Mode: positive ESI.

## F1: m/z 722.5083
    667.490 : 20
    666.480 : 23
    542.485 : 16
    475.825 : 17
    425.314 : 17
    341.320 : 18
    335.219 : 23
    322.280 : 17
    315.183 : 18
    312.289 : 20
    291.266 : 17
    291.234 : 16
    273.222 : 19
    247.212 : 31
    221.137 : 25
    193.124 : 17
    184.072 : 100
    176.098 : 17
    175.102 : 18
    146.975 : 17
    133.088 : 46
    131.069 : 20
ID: Level 4: C41H73NO7P+. Retention time: 402 s.
Peak formulas, by exact mass: 131.069 C6H11O3+ | 184.072 C5H15NO4P+ | 273.222 C19H29O+ | 291.266 C20H35O+ | 312.289 C19H38NO2+ | 315.183 C19H25NO3+• | 341.320 C25H41+ | 667.490 C38H70NO6P+•

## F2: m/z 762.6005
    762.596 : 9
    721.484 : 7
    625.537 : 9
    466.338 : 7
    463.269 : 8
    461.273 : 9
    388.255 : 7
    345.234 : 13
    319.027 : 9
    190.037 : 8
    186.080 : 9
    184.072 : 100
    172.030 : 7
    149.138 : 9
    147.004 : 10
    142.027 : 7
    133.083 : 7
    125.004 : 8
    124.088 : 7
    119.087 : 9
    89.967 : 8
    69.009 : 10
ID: [M+H]+ of PC 34:0, C42H84NO8P (rule-based lipid annotation). Retention time: 415 s.
Peak formulas, by exact mass: 142.027 C2H9NO4P+ | 147.004 CH8O6P+ | 184.072 C5H15NO4P+ | 762.596 C42H85NO8P+ precursor

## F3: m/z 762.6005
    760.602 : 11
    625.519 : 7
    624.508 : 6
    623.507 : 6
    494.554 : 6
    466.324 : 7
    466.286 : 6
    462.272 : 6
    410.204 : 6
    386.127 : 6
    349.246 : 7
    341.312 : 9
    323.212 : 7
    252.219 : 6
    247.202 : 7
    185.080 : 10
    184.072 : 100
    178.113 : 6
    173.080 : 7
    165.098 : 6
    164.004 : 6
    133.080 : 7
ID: Level 3: PC 34:0 | C42H84NO8P | [M+H]+. Retention time: 427 s.
Peak formulas, by exact mass: 173.080 C8H13O4+ | 184.072 C9H12O4+• | 185.080 C9H13O4+

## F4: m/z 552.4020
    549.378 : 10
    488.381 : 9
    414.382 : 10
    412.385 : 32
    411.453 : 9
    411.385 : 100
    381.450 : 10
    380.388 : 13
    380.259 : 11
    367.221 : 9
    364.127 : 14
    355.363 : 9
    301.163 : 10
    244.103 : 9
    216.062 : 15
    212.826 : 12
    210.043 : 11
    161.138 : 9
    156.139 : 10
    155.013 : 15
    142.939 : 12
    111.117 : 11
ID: [M+H]+ of LPE 23:0, C28H58NO7P (rule-based lipid annotation). Branching and the place of the chain on the backbone are not determined. Retention time: 510 s.
Peak formulas, by exact mass: 111.117 C8H15+ | 156.139 C9H18NO+ | 210.043 C10H11O3P+• | 216.062 C5H15NO6P+ | 380.388 C25H50NO+ | 411.385 C26H51O3+

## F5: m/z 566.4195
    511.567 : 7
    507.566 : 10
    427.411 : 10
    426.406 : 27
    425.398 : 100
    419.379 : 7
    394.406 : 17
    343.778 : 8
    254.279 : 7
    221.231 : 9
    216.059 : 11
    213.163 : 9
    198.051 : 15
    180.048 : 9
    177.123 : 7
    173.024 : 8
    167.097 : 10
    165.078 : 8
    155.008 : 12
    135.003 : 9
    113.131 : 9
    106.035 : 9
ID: lysophosphatidylethanolamine; LPE 24:0; C29H60NO7P; [M+H]+. The spectrum gives chain length, not branching or attachment site. Retention time: 546 s.
Peak formulas, by exact mass: 198.051 C5H13NO5P+ | 213.163 C16H21+ | 394.406 C26H52NO+ | 425.398 C27H53O3+

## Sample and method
Species named by the depositors: Pseudomonas aeruginosa group
Instrument: maXis
Material: sputum culture in artificial CF medium
Setting: pH 7
Data set: WinCF pH Experiments
Tags: cystic fibrosis
